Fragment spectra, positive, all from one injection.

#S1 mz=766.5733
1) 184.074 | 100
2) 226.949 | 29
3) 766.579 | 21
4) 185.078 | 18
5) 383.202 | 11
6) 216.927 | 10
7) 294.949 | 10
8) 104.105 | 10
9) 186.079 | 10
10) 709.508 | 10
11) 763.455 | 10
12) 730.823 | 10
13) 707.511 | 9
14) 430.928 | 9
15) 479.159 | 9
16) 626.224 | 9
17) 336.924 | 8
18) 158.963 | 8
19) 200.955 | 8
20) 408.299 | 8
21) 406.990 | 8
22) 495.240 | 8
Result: The ion is C44H81NO7P+. Estimated probability 0.91. It comes off at 519 s.
Peak formulas, by exact mass: 709.508: C41H74O7P+ loss of C3H7N; 766.579: C44H81NO7P+ precursor

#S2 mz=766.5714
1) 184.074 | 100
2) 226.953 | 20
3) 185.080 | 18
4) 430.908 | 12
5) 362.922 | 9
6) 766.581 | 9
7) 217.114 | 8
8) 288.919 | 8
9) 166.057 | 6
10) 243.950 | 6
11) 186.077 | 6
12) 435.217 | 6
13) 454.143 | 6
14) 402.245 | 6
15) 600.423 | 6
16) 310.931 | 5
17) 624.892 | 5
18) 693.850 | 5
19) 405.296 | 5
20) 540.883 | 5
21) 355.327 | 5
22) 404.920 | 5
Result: The ion is C44H81NO7P+. Estimated probability 0.93. It comes off at 524 s.
Peak formulas, by exact mass: 405.296: C25H41O4+; 766.581: C44H81NO7P+ precursor

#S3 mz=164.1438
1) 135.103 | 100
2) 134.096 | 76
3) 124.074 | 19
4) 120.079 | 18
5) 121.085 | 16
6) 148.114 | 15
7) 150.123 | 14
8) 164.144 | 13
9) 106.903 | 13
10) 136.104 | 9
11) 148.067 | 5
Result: C11H18N+; most likely C11H17N as [M+H]+. No structure assigned. Estimated probability 0.91. It comes off at 524 s.
Peak formulas, by exact mass: 120.079: C8H10N+ loss of C3H8; 134.096: C9H12N+ loss of C2H6; 164.144: C11H18N+ precursor

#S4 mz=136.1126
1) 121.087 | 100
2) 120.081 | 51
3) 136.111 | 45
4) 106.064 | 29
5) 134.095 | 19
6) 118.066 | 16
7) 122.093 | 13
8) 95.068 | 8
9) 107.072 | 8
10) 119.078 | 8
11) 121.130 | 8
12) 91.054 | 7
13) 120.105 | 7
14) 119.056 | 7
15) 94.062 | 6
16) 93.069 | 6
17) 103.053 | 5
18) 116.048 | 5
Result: The ion is C9H14N+. Estimated probability 1.00. It comes off at 632 s.
Peak formulas, by exact mass: 91.054: C7H7+ loss of C2H7N; 93.069: C7H9+ loss of C2H5N; 106.064: C7H8N+ loss of C2H6; 120.081: C8H10N+ loss of CH4; 136.111: C9H14N+ precursor

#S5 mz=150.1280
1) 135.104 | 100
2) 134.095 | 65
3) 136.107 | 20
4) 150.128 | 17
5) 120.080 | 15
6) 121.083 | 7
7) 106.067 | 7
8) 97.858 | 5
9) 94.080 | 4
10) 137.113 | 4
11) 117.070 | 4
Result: The ion is C10H16N+. Estimated probability 1.00. It comes off at 355 s.
Peak formulas, by exact mass: 120.080: C8H10N+ loss of C2H6; 134.095: C9H12N+ loss of CH4; 150.128: C10H16N+ precursor

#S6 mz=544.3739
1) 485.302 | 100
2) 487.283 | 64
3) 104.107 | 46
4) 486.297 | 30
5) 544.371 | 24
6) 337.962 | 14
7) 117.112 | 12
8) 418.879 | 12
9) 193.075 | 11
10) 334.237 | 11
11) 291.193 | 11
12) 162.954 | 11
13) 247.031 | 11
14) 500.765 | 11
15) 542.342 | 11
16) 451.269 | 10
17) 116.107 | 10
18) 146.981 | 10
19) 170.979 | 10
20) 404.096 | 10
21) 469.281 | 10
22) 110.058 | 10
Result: The ion is C27H56NNaO6P+. Estimated probability 0.91. It comes off at 411 s.
Peak formulas, by exact mass: 104.107: C5H14NO+; 116.107: C6H14NO+; 146.981: C2H5NaO4P+; 485.302: C24H47NaO6P+ loss of C3H9N; 486.297: C23H46NNaO6P+ loss of C4H10; 544.371: C27H56NNaO6P+ precursor

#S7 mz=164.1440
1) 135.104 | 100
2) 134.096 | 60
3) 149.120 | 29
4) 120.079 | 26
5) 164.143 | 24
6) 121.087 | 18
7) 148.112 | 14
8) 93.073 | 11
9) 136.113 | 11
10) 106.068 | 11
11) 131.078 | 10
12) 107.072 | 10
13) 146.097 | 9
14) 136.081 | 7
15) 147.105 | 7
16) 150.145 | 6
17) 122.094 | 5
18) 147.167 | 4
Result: C11H18N+; most likely C11H17N as [M+H]+. No structure assigned. Class: Pyridines and derivatives. Estimated probability 0.98. It comes off at 700 s.
Peak formulas, by exact mass: 120.079: C8H10N+ loss of C3H8; 134.096: C9H12N+ loss of C2H6; 136.113: C9H14N+ loss of C2H4; 148.112: C10H14N+ loss of CH4; 164.143: C11H18N+ precursor

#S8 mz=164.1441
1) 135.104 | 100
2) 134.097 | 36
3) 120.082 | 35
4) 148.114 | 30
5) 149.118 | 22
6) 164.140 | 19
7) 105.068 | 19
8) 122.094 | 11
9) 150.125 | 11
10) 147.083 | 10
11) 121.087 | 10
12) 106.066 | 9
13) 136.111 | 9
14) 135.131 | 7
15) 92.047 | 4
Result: C11H18N+; most likely C11H17N as [M+H]+. No structure assigned. Class: Pyridines and derivatives. Estimated probability 0.98. It comes off at 698 s.
Peak formulas, by exact mass: 105.068: C8H9+ loss of C3H9N; 106.066: C7H8N+ loss of C4H10; 120.082: C8H10N+ loss of C3H8; 134.097: C9H12N+ loss of C2H6; 136.111: C9H14N+ loss of C2H4

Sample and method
Organism listed for the study: Scleractinia
Acquired on: maXis
Preparation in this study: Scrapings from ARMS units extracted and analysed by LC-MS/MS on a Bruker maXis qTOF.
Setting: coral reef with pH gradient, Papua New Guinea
Method: maXis qTOF LC-MS
Material: ARMS unit scrapings
Study: Papua New Guinea pH gradient ARMS
